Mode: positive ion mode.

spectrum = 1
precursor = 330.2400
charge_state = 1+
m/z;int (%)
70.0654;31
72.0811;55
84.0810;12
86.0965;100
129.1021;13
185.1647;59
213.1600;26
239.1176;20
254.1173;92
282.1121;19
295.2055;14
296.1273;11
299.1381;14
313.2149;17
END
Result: Ion C16H32N3O4+, likely [M+H]+ of C16H31N3O4; structure open. (p = 0.95). RT = 2.0 min.
Peaks:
  213.1600: C11H21N2O2+
  185.1647: C10H21N2O+
  129.1021: C6H13N2O+
  86.0965: C5H12N+
  84.0810: C5H10N+
  72.0811: C4H10N+
  70.0654: C4H8N+

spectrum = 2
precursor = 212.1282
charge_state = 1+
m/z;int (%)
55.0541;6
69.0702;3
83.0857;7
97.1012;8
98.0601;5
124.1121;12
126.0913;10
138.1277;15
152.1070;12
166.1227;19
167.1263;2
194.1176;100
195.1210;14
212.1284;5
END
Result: Composition C11H18NO3+; not identified further. (p = 1.00). RT = 2.6 min.
Peaks:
  212.1284: precursor
  194.1176: C11H16NO2+
  166.1227: C10H16NO+
  152.1070: C9H14NO+
  138.1277: C9H16N+
  126.0913: C7H12NO+
  124.1121: C8H14N+
  98.0601: C5H8NO+
  97.1012: C7H13+
  83.0857: C6H11+
  55.0541: C4H7+

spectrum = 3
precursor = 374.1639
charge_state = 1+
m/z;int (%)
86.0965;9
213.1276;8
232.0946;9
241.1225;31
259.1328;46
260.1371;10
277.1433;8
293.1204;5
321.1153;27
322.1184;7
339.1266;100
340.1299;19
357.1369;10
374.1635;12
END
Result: Ion C17H28NO6S+, likely [M+NH4]+ of C17H24O6S; structure open. (p = 0.94). RT = 2.9 min.
Peaks:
  374.1635: precursor
  357.1369: C17H25O6S+
  339.1266: C17H23O5S+
  321.1153: C17H21O4S+
  293.1204: C16H21O3S+
  277.1433: C16H21O4+
  259.1328: C16H19O3+
  241.1225: C16H17O2+
  213.1276: C15H17O+

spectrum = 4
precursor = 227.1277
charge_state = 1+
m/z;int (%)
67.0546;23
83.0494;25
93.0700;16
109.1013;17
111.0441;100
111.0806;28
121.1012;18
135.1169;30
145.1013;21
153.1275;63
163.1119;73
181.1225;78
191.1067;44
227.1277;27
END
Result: Composition C12H19O4+; not identified further. (p = 1.00). RT = 3.0 min.
Peaks:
  227.1277: precursor
  191.1067: C12H15O2+
  181.1225: C11H17O2+
  163.1119: C11H15O+
  153.1275: C10H17O+
  145.1013: C11H13+
  135.1169: C10H15+
  111.0806: C7H11O+
  111.0441: C6H7O2+
  109.1013: C8H13+
  93.0700: C7H9+
  83.0494: C5H7O+
  67.0546: C5H7+

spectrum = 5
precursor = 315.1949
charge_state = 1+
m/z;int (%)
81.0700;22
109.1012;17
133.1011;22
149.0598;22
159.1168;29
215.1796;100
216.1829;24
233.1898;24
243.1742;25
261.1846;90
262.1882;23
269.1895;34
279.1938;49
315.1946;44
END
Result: Composition C20H27O3+; not identified further. (p = 0.99). RT = 3.2 min.
Peaks:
  315.1946: precursor
  269.1895: C19H25O+
  261.1846: C17H25O2+
  243.1742: C17H23O+
  233.1898: C16H25O+
  215.1796: C16H23+
  159.1168: C12H15+
  149.0598: C9H9O2+
  133.1011: C10H13+
  109.1012: C8H13+
  81.0700: C6H9+

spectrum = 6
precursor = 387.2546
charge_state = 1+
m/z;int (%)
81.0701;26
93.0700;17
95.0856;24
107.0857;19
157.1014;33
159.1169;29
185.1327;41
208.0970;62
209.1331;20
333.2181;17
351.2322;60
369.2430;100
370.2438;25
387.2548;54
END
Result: Composition C24H35O4+; not identified further. Likely class: Steroids and steroid derivatives. (p = 1.00). RT = 3.0 min.
Peaks:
  387.2548: precursor
  369.2430: C24H33O3+
  351.2322: C24H31O2+
  209.1331: C16H17+
  185.1327: C14H17+
  159.1169: C12H15+
  157.1014: C12H13+
  107.0857: C8H11+
  95.0856: C7H11+
  93.0700: C7H9+
  81.0701: C6H9+

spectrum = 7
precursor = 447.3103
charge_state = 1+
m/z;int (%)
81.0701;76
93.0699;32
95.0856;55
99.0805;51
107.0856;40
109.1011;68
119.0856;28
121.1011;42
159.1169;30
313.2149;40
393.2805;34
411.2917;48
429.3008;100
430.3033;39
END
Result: Precursor ion composition C27H43O5+; no structure assigned. RT = 3.1 min.
Peaks:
  429.3008: C27H41O4+
  411.2917: C27H39O3+
  393.2805: C27H37O2+
  313.2149: C21H29O2+
  159.1169: C12H15+
  119.0856: C9H11+
  109.1011: C8H13+
  107.0856: C8H11+
  99.0805: C6H11O+
  95.0856: C7H11+
  93.0699: C7H9+
  81.0701: C6H9+

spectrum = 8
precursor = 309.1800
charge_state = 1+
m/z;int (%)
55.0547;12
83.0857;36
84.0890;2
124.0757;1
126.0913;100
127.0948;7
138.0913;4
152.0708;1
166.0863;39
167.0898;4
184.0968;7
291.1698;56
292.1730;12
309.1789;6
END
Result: Best formula C16H24N2O4 as [M+H]+; not identified further. RT = 2.8 min.
Peaks:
  309.1789: precursor
  291.1698: C16H23N2O3+
  184.0968: C9H14NO3+
  166.0863: C9H12NO2+
  126.0913: C7H12NO+
  83.0857: C6H11+
  55.0547: C4H7+

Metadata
Species: Rattus norvegicus
Mass spectrometer: Q Exactive
Material: feces
Title: ONR RatStudy
Repository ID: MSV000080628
